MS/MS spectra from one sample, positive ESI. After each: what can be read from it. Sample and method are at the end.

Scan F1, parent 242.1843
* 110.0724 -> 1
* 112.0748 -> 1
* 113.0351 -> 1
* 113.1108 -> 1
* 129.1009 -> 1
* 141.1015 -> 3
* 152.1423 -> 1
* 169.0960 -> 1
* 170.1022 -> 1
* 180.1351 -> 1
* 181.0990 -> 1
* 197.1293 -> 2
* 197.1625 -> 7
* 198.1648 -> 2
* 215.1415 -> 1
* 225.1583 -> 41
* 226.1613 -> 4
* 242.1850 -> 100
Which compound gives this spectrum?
C12H24N3O2+; most likely C12H23N3O2 as [M+H]+. No structure assigned. (p = 0.73). Eluted at 0.8 min.
Annotated peaks: 141.1015 C7H13N2O+; 197.1293 C10H17N2O2+ (C2H7N lost); 197.1625 C11H21N2O+ (CH3NO lost); 225.1583 C12H21N2O2+ (NH3 lost); 242.1850 C12H24N3O2+ (precursor)
Chance of each structure for C12H23N3O2 [M+H]+: 40% 3-(4-aminobutyl)-6-(2-methylpropyl)piperazine-2,5-dione, CC(C)CC1NC(=O)C(CCCCN)NC1=O; 10% 3-(4-aminobutyl)-6-[(2S)-butan-2-yl]piperazine-2,5-dione, CCC(C)C1NC(=O)C(CCCCN)NC1=O (in silico); 50% not listed

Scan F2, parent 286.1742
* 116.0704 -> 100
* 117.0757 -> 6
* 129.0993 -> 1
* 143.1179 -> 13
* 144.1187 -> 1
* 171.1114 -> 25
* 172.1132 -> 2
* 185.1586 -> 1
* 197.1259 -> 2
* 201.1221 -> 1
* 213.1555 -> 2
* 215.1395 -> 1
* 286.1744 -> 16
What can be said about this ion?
C13H24N3O4+; most likely C13H23N3O4 as [M+H]+. No structure assigned. Likely class: Carboxylic acids and derivatives. (p = 0.96). Eluted at 0.9 min.
Annotated peaks: 116.0704 C5H10NO2+; 143.1179 C7H15N2O+; 171.1114 C8H15N2O2+; 286.1744 C13H24N3O4+ (precursor)
Chance of each structure for C13H23N3O4 [M+H]+: 14% Gly-Leu-Pro, CC(C)CC(NC(=O)CN)C(=O)N1CCCC1C(=O)O; 9% Ala-Val-Pro, CC(N)C(=O)NC(C(=O)N1CCCC1C(=O)O)C(C)C; 6% Gly-Ile-Pro, CCC(C)C(NC(=O)CN)C(=O)N1CCCC1C(=O)O; 6% CC(C)CC(N)C(=O)NCC(=O)N1CCCC1C(=O)O; 3% Val-Ala-Pro, CC(NC(=O)C(N)C(C)C)C(=O)N1CCCC1C(=O)O; 62% not listed

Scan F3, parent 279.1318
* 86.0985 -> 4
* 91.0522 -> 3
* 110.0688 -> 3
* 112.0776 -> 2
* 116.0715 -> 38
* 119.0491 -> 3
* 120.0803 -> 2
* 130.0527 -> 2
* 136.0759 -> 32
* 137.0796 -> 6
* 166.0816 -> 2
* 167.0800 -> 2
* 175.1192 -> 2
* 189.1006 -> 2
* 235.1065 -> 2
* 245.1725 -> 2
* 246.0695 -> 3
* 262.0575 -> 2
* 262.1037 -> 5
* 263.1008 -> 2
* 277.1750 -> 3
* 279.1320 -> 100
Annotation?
Tentative: tyrosyl-proline (C14H18N2O4, [M+H]+), NC(Cc1ccc(O)cc1)C(=O)N1CCCC1C(=O)O, or a close isomer. (Organic acids and derivatives / Carboxylic acids and derivatives). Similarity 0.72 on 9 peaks. Eluted at 0.9 min.
Annotated peaks: 91.0522 C7H7+; 116.0715 C5H10NO2+; 119.0491 C8H7O+; 120.0803 C8H10N+; 136.0759 C8H10NO+; 279.1320 C14H19N2O4+ (precursor)

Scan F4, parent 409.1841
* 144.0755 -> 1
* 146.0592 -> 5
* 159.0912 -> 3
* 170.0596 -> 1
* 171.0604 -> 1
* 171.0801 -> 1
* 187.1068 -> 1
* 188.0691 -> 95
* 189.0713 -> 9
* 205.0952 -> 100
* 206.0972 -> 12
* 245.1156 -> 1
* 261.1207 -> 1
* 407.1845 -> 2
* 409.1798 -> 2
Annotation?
Composition C22H25N4O4+; not identified further. Likely class: Indoles and derivatives. (p = 0.99). Eluted at 1.0 min.
Annotated peaks: 146.0592 C9H8NO+

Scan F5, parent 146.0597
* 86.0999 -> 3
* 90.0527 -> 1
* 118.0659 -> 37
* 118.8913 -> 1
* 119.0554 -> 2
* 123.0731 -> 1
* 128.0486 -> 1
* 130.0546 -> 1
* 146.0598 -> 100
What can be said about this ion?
Composition C9H8NO+; not identified further. (p = 1.00). Eluted at 1.0 min.
Annotated peaks: 118.0659 C8H8N+ (CO lost); 146.0598 C9H8NO+ (precursor)

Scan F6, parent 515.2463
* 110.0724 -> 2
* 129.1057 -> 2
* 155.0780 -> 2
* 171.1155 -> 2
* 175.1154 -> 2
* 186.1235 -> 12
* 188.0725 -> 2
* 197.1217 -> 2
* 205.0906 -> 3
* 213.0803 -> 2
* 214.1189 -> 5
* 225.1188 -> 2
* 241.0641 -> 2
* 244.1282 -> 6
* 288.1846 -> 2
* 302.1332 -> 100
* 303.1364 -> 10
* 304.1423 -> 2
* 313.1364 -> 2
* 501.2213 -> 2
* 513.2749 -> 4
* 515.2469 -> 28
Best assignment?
C21H35N6O9+; most likely C21H34N6O9 as [M+H]+. No structure assigned. (p = 0.91). Eluted at 1.1 min.
Annotated peaks: 186.1235 C8H16N3O2+; 214.1189 C9H16N3O3+; 244.1282 C10H18N3O4+; 515.2469 C21H35N6O9+ (precursor)
Chance of each structure for C21H34N6O9 [M+H]+: 13% CC(C)C(NC(=O)C(N)CC(N)=O)C(=O)N1CCCC1C(=O)NCC(=O)NC(CCC(=O)O)C(=O)O (in silico); 87% not listed

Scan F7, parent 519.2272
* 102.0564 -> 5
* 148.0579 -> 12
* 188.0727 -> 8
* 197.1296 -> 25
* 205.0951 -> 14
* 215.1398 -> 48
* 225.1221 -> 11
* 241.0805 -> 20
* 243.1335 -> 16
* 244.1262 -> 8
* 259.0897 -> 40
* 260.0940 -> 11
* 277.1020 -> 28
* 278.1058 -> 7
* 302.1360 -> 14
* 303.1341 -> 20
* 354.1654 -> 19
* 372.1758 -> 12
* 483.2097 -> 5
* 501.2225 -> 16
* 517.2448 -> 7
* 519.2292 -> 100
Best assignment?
C21H35N4O11+; most likely C21H34N4O11 as [M+H]+. No structure assigned. Likely class: Polypeptides. (p = 0.97). Eluted at 1.1 min.
Annotated peaks: 102.0564 C4H8NO2+; 197.1296 C10H17N2O2+; 215.1398 C10H19N2O3+; 225.1221 C11H17N2O3+; 241.0805 C10H13N2O5+; 243.1335 C11H19N2O4+; 244.1262 C10H18N3O4+; 277.1020 C10H17N2O7+; 302.1360 C12H20N3O6+; 354.1654 C16H24N3O6+; 372.1758 C16H26N3O7+; 483.2097 C21H31N4O9+ (2 H2O lost); 501.2225 C21H33N4O10+ (H2O lost); 519.2292 C21H35N4O11+ (precursor)

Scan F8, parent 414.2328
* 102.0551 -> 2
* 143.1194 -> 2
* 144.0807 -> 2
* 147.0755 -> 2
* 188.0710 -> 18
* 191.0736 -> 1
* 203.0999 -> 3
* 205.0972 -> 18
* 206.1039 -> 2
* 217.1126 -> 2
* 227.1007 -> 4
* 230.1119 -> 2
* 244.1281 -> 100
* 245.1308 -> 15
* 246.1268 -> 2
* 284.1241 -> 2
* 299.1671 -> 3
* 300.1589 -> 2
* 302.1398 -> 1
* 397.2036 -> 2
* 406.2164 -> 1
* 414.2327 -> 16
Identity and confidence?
C18H32N5O6+; most likely C18H31N5O6 as [M+H]+. No structure assigned. Likely class: Polypeptides. (p = 0.97). Eluted at 1.2 min.
Annotated peaks: 188.0710 C11H10NO2+; 205.0972 C11H13N2O2+; 244.1281 C10H18N3O4+; 414.2327 C18H32N5O6+ (precursor)
Chance of each structure for C18H31N5O6 [M+H]+: 6% CC(N)C(=O)NC(C(=O)N1CCCC1C(=O)NC(CCC(N)=O)C(=O)O)C(C)C (in silico); 6% CCC(C)C(NC(=O)CN)C(=O)N1CCCC1C(=O)NC(CCC(N)=O)C(=O)O (in silico); 4% CC(C)CC(NC(=O)CN)C(=O)N1CCCC1C(=O)NC(CCC(N)=O)C(=O)O (in silico); 84% not listed

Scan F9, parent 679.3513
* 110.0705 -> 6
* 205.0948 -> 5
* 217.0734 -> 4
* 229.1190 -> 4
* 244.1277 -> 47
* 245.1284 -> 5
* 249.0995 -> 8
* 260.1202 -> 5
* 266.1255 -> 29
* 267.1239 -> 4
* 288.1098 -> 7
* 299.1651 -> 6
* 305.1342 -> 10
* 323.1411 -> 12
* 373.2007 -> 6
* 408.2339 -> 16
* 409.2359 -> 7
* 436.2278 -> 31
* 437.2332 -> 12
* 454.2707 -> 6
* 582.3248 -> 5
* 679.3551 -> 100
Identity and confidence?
C29H47N10O9+; most likely C29H46N10O9 as [M+H]+. No structure assigned. Likely class: Polypeptides. (p = 0.94). Eluted at 1.2 min.
Annotated peaks: 110.0705 C5H8N3+; 582.3248 C26H44N7O8+ (C3H3N3O lost)
Chance of each structure for C29H46N10O9 [M+H]+: 46% CC(C)CC(NC(=O)CNC(=O)C(CCC(N)=O)NC(=O)C(N)Cc1cnc[nH]1)C(=O)N1CCCC1C(=O)NC(CCC(N)=O)C(=O)O; 5% CCC(C)C(NC(=O)CNC(=O)C(CCC(N)=O)NC(=O)C(N)Cc1cnc[nH]1)C(=O)N1CCCC1C(=O)NC(CCC(N)=O)C(=O)O (in silico); 49% not listed

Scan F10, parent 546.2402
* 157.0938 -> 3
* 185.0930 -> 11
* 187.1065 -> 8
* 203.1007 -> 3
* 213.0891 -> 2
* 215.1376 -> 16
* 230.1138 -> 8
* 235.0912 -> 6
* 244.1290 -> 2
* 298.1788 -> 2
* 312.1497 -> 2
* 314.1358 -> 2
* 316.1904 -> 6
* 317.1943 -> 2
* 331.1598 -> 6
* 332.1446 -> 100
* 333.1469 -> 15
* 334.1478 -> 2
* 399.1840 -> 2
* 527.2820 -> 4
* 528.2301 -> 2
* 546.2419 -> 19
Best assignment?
C22H36N5O11+; most likely C22H35N5O11 as [M+H]+. No structure assigned. Likely class: Polypeptides. (p = 0.97). Eluted at 1.2 min.
Annotated peaks: 185.0930 C8H13N2O3+; 187.1065 C8H15N2O3+; 215.1376 C10H19N2O3+; 230.1138 C9H16N3O4+; 235.0912 C8H15N2O6+; 316.1904 C19H26NO3+; 546.2419 C22H36N5O11+ (precursor)
Chance of each structure for C22H35N5O11 [M+H]+: 11% CC(C)C(NC(=O)C(N)CC(=O)O)C(=O)N1CCCC1C(=O)NC(CO)C(=O)NC(CCC(=O)O)C(=O)O (in silico); 4% CC(C)C(N)C(=O)NC(CC(=O)O)C(=O)N1CCCC1C(=O)NC(CO)C(=O)NC(CCC(=O)O)C(=O)O (in silico); 85% not listed

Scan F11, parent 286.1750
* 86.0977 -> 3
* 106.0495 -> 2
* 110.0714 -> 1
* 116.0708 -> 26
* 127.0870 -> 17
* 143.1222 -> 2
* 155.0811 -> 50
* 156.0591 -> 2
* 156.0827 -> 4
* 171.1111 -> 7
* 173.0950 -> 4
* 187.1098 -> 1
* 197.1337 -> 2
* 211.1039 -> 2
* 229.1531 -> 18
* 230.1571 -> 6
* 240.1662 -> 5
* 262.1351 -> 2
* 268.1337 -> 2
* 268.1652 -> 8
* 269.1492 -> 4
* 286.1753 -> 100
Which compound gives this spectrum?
C13H24N3O4+; most likely C13H23N3O4 as [M+H]+. No structure assigned. Likely class: Polypeptides. (p = 0.95). Eluted at 1.4 min.
Annotated peaks: 86.0977 C5H12N+; 116.0708 C5H10NO2+; 127.0870 C6H11N2O+; 155.0811 C7H11N2O2+; 171.1111 C8H15N2O2+; 173.0950 C12H13O+; 229.1531 C11H21N2O3+ (C2H3NO lost); 268.1652 C13H22N3O3+ (H2O lost); 269.1492 C13H21N2O4+ (NH3 lost); 286.1753 C13H24N3O4+ (precursor)
Chance of each structure for C13H23N3O4 [M+H]+: 20% Gly-Pro-Ile, CCC(C)C(NC(=O)C1CCCN1C(=O)CN)C(=O)O; 17% Gly-Pro-Leu, CC(C)CC(NC(=O)C1CCCN1C(=O)CN)C(=O)O; 63% not listed

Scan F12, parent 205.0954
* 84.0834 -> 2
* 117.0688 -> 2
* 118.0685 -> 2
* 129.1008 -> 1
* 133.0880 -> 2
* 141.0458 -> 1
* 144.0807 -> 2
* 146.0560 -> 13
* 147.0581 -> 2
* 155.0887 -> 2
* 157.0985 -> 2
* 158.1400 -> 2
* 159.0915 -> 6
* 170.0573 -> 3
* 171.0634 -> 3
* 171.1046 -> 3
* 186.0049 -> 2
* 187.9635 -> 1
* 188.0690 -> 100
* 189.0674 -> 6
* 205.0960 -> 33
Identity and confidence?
Level 2: Tryptophan | C11H12N2O2 | [M+H]+ | NC(Cc1c[nH]c2ccccc12)C(=O)O Ambiguous: O=C(O)CNCc1c[nH]c2ccccc12 fits too. Belongs to Organoheterocyclic compounds / Indoles and derivatives. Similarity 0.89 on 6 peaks. Eluted at 1.5 min.
Annotated peaks: 144.0807 C10H10N+ (CH3NO2 lost); 159.0915 C10H11N2+ (CH2O2 lost); 188.0690 C11H10NO2+ (NH3 lost); 205.0960 C11H13N2O2+ (precursor)

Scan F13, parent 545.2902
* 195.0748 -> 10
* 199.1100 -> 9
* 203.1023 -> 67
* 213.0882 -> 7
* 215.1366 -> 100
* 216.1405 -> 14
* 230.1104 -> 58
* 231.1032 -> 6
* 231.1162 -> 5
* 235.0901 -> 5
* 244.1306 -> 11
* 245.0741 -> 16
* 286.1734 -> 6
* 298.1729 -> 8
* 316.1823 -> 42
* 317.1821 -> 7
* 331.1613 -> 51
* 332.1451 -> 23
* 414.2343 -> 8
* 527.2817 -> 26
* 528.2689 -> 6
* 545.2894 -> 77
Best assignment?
C23H41N6O9+; most likely C23H40N6O9 as [M+H]+. No structure assigned. (p = 0.97). Eluted at 1.5 min.
Annotated peaks: 235.0901 C8H15N2O6+; 316.1823 C9H26N5O7+; 331.1613 C13H23N4O6+; 332.1451 C13H22N3O7+; 414.2343 C18H32N5O6+; 527.2817 C23H39N6O8+ (H2O lost); 528.2689 C23H38N5O9+ (NH3 lost); 545.2894 C23H41N6O9+ (precursor)
Chance of each structure for C23H40N6O9 [M+H]+: 11% CC(C)C(NC(=O)C1CCCN1C(=O)C(NC(=O)C(CCC(N)=O)NC(=O)C(N)C(C)O)C(C)O)C(=O)O (in silico); 9% CCC(C)C(N)C(=O)NC(C(=O)NC(C(=O)NC(CC(N)=O)C(=O)N1CCCC1C(=O)O)C(C)O)C(C)O; 80% not listed

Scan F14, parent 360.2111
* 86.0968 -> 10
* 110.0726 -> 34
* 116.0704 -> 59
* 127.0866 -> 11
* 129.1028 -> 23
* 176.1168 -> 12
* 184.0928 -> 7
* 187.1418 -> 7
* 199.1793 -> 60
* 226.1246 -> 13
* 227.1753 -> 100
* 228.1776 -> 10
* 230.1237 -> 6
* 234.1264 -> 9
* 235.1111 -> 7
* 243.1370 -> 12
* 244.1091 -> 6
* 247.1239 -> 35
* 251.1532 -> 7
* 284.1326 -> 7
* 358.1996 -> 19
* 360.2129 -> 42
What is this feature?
C16H30N3O6+; most likely C16H29N3O6 as [M+H]+. No structure assigned. (p = 0.94). Eluted at 1.7 min.
Annotated peaks: 86.0968 C5H12N+; 116.0704 C5H10NO2+; 127.0866 C6H11N2O+; 129.1028 C6H13N2O+; 176.1168 C10H14N3+; 184.0928 C4H14N3O5+; 187.1418 C9H19N2O2+; 199.1793 C11H23N2O+; 226.1246 C15H16NO+; 227.1753 C12H23N2O2+; 244.1091 C13H14N3O2+; 360.2129 C16H30N3O6+ (precursor)
Chance of each structure for C16H29N3O6 [M+H]+: 11% Leu-Leu-Asp, CC(C)CC(N)C(=O)NC(CC(C)C)C(=O)NC(CC(=O)O)C(=O)O; 10% Ile-Ile-Asp, CCC(C)C(N)C(=O)NC(C(=O)NC(CC(=O)O)C(=O)O)C(C)CC; 10% Leu-Ile-Asp, CCC(C)C(NC(=O)C(N)CC(C)C)C(=O)NC(CC(=O)O)C(=O)O; 10% Ile-Leu-Asp, CCC(C)C(N)C(=O)NC(CC(C)C)C(=O)NC(CC(=O)O)C(=O)O; 59% not listed

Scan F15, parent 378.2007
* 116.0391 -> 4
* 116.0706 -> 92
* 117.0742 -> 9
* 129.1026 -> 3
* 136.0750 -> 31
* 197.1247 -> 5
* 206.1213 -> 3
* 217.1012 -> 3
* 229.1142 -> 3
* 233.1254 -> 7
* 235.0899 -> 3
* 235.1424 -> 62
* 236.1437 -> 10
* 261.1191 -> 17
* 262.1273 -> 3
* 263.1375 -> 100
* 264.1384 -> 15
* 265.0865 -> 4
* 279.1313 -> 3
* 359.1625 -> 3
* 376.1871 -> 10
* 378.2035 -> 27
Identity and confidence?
C19H28N3O5+; most likely C19H27N3O5 as [M+H]+. No structure assigned. Likely class: Carboxylic acids and derivatives. (p = 0.94). Eluted at 1.9 min.
Annotated peaks: 116.0706 C5H10NO2+; 136.0750 C8H10NO+; 235.1424 C13H19N2O2+; 263.1375 C14H19N2O3+; 378.2035 C19H28N3O5+ (precursor)
Chance of each structure for C19H27N3O5 [M+H]+: 13% Val-Tyr-Pro, CC(C)C(N)C(=O)NC(Cc1ccc(O)cc1)C(=O)N1CCCC1C(=O)O; 4% Tyr-Val-Pro, CC(C)C(NC(=O)C(N)Cc1ccc(O)cc1)C(=O)N1CCCC1C(=O)O; 83% not listed

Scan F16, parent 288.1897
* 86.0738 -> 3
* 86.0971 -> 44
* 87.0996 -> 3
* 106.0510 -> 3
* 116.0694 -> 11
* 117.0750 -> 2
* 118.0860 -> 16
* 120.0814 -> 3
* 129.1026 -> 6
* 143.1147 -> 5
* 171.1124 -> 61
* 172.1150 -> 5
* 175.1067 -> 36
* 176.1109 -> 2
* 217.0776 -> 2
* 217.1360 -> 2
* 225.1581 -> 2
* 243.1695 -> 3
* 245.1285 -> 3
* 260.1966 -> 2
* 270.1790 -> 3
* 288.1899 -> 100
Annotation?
C13H26N3O4+; most likely C13H25N3O4 as [M+H]+. No structure assigned. Likely class: Polypeptides. (p = 0.96). Eluted at 2.1 min.
Annotated peaks: 86.0971 C5H12N+; 106.0510 C3H8NO3+; 116.0694 C5H10NO2+; 118.0860 C5H12NO2+; 120.0814 C8H10N+; 129.1026 C6H13N2O+; 171.1124 C8H15N2O2+; 175.1067 C7H15N2O3+; 243.1695 C12H23N2O3+ (CH3NO lost); 270.1790 C13H24N3O3+ (H2O lost); 288.1899 C13H26N3O4+ (precursor)
Chance of each structure for C13H25N3O4 [M+H]+: 28% Leu-Gly-Val, CC(C)CC(N)C(=O)NCC(=O)NC(C(=O)O)C(C)C; 17% Ile-Gly-Val, CCC(C)C(N)C(=O)NCC(=O)NC(C(=O)O)C(C)C; 55% not listed

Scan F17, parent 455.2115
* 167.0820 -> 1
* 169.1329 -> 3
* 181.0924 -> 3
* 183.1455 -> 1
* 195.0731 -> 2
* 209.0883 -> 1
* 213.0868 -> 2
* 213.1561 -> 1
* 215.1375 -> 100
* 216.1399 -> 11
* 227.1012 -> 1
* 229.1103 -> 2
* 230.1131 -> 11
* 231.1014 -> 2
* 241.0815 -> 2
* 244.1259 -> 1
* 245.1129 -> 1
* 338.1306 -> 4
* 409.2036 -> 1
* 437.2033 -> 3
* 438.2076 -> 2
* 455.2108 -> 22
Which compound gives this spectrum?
C20H31N4O8+; most likely C20H30N4O8 as [M+H]+. No structure assigned. Likely class: Polypeptides. (p = 0.94). Eluted at 2.2 min.
Annotated peaks: 215.1375 C10H19N2O3+; 230.1131 C9H16N3O4+; 338.1306 C15H20N3O6+; 455.2108 C20H31N4O8+ (precursor)
Chance of each structure for C20H30N4O8 [M+H]+: 22% CC(C)C(NC(=O)C1CCCN1C(=O)C(CCC(=O)O)NC(=O)C1CCC(=O)N1)C(=O)O (in silico); 78% not listed

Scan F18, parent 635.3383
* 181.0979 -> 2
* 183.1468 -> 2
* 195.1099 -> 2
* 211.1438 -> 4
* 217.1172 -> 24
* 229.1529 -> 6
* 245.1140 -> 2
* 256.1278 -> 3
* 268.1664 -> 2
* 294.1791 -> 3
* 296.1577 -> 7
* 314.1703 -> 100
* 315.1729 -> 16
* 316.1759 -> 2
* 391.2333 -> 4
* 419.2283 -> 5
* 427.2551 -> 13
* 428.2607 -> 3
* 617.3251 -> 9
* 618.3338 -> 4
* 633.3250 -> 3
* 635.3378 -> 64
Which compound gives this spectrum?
C30H47N6O9+; most likely C30H46N6O9 as [M+H]+. No structure assigned. (p = 0.91). Eluted at 2.7 min.
Annotated peaks: 211.1438 C11H19N2O2+; 229.1529 C11H21N2O3+; 617.3251 C30H45N6O8+ (H2O lost); 635.3378 C30H47N6O9+ (precursor)
Chance of each structure for C30H46N6O9 [M+H]+: 13% CC(C)CC(NC(=O)C1CCCN1C(=O)C1CCC(=O)N1)C(=O)N1CCCC1C(=O)N1CCCC1C(=O)NC(C(=O)O)C(C)O (in silico); 3% CCC(C)C(NC(=O)C1CCCN1C(=O)C1CCC(=O)N1)C(=O)N1CCCC1C(=O)N1CCCC1C(=O)NC(C(=O)O)C(C)O (in silico); 84% not listed

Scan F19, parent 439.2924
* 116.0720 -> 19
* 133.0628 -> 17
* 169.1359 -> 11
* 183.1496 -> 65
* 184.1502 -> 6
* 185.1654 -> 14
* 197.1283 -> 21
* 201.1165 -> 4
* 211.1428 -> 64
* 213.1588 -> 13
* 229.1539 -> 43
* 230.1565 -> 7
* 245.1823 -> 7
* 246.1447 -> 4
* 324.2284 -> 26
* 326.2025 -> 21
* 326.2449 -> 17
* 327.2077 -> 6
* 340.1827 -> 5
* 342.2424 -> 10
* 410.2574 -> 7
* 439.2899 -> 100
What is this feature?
C22H39N4O5+; most likely C22H38N4O5 as [M+H]+. No structure assigned. Likely class: Polypeptides. (p = 0.94). Eluted at 3.0 min.
Annotated peaks: 116.0720 C5H10NO2+; 183.1496 C10H19N2O+; 185.1654 C10H21N2O+; 197.1283 C10H17N2O2+; 211.1428 C11H19N2O2+; 213.1588 C11H21N2O2+; 229.1539 C11H21N2O3+; 246.1447 C10H20N3O4+; 324.2284 C17H30N3O3+; 326.2449 C17H32N3O3+; 340.1827 C16H26N3O5+ (C6H13N lost); 439.2899 C22H39N4O5+ (precursor)
Chance of each structure for C22H38N4O5 [M+H]+: 7% CCC(C)C(N)C(=O)N1CCCC1C(=O)NC(CC(C)C)C(=O)N1CCCC1C(=O)O (in silico); 6% CC(C)CC(N)C(=O)N1CCCC1C(=O)NC(CC(C)C)C(=O)N1CCCC1C(=O)O (in silico); 4% CCC(C)C(NC(=O)C1CCCN1C(=O)C(N)CC(C)C)C(=O)N1CCCC1C(=O)O (in silico); 83% not listed

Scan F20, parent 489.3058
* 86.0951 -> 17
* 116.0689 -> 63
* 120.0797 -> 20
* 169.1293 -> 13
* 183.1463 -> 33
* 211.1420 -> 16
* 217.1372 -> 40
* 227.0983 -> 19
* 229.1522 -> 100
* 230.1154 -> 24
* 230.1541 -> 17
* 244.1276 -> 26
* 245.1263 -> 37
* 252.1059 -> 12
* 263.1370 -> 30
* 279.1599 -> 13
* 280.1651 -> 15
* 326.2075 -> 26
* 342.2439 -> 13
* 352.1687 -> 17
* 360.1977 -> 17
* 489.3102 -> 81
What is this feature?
Composition C26H41N4O5+; not identified further. (p = 0.91). Eluted at 3.4 min.
Annotated peaks: 86.0951 C5H12N+; 120.0797 C8H10N+; 229.1522 C11H21N2O3+; 244.1276 C10H18N3O4+; 279.1599 C16H23O4+; 280.1651 C14H22N3O3+; 342.2439 C22H32NO2+; 360.1977 C24H26NO2+; 489.3102 C26H41N4O5+ (precursor)

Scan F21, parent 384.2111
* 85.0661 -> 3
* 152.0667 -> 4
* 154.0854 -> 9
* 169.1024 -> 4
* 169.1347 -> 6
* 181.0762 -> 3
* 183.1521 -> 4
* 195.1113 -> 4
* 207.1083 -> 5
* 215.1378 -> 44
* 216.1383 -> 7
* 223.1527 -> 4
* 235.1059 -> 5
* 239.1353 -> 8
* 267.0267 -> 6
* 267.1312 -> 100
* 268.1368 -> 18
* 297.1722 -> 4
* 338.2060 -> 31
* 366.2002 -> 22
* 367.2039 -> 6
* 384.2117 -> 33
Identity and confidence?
C18H30N3O6+; most likely C18H29N3O6 as [M+H]+. No structure assigned. (p = 0.92). Eluted at 3.6 min.
Annotated peaks: 154.0854 C8H12NO2+; 169.1024 C13H13+; 169.1347 C9H17N2O+; 215.1378 C10H19N2O3+; 235.1059 C12H15N2O3+; 267.1312 C13H19N2O4+; 338.2060 C17H28N3O4+ (CH2O2 lost); 366.2002 C18H28N3O5+ (H2O lost); 384.2117 C18H30N3O6+ (precursor)

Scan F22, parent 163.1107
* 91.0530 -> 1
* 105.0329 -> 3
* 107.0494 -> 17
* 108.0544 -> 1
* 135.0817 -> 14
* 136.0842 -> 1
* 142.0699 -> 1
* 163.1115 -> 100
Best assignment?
Composition C11H15O+; not identified further. (p = 1.00). Eluted at 4.1 min.
Annotated peaks: 105.0329 C7H5O+ (C4H10 lost); 107.0494 C7H7O+ (C4H8 lost); 135.0817 C9H11O+ (C2H4 lost); 163.1115 C11H15O+ (precursor)
Chance of each structure for C11H16O2 [M+H-H2O]+: 18% 1-(4-ethoxyphenyl)propan-1-ol, CCOc1ccc(C(O)CC)cc1; 82% not listed

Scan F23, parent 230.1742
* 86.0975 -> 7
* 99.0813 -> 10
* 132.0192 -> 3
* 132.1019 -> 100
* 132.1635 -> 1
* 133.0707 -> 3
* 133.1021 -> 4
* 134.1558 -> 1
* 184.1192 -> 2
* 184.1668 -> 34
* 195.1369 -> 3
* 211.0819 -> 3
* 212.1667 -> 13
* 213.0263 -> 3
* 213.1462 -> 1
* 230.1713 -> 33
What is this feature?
C12H24NO3+; most likely C12H23NO3 as [M+H]+. No structure assigned. Likely class: Carboxylic acids and derivatives. (p = 0.96). Eluted at 4.2 min.
Annotated peaks: 86.0975 C5H12N+; 99.0813 C6H11O+; 132.1019 C6H14NO2+ (C6H10O lost); 133.1021 C10H13+ (C2H11NO3 lost); 212.1667 C12H22NO2+ (H2O lost)

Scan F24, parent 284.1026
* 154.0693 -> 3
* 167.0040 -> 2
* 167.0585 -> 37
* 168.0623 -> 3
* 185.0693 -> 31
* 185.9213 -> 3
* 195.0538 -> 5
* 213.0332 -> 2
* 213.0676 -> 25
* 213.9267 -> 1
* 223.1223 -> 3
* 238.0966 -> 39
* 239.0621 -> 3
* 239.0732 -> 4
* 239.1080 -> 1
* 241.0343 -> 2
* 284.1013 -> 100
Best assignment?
C15H14N3O3+; most likely C15H13N3O3 as [M+H]+. No structure assigned. (p = 0.96). Eluted at 4.3 min.
Annotated peaks: 167.0585 C11H7N2+; 185.0693 C11H9N2O+ (C4H5NO2 lost); 195.0538 C12H7N2O+ (C3H7NO2 lost); 213.0676 C12H9N2O2+ (C3H5NO lost); 238.0966 C14H12N3O+ (CH2O2 lost); 284.1013 C15H14N3O3+ (precursor)
Chance of each structure for C15H13N3O3 [M+H]+: 29% 2-(9H-pyrido[3,4-b]indole-3-carbonylamino)propanoic acid, CC(NC(=O)c1cc2c(cn1)[nH]c1ccccc12)C(=O)O; 15% CC(NC(=O)c1nccc2c1[nH]c1ccccc12)C(=O)O (in silico); 56% not listed

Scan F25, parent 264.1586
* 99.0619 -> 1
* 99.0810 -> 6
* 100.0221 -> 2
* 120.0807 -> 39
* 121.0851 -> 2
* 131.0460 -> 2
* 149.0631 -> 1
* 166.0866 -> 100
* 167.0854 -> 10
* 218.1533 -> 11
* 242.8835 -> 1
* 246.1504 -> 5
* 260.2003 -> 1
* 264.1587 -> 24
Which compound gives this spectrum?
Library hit: Phe-C6:0; C15H21NO3; [M+H]+; CCCCCC(=O)NC(Cc1ccccc1)C(=O)O. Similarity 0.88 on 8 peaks. Eluted at 4.3 min.
Annotated peaks: 99.0810 C6H11O+ (piece *C(=O)CCCCC); 120.0807 C8H10N+ phenylalanine immonium; 166.0866 C9H12NO2+ (piece *NC(Cc1ccccc1)C(=O)O); 167.0854 C13H11+ (C2H11NO3 lost); 218.1533 C14H20NO+ (CH2O2 lost); 264.1587 C15H22NO3+ (precursor)

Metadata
Organism or sample type: Staphylococcus warneri
MS platform: maXis
Study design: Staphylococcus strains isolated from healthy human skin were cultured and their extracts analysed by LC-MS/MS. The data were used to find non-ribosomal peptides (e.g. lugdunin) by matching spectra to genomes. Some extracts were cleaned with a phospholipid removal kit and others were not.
This injection: material: bacterial culture supernatant extract; setting: healthy human skin isolate; extract: methanol; medium: Tryptic Soy Broth
Dataset: Staphylococcus healthy skin isolates
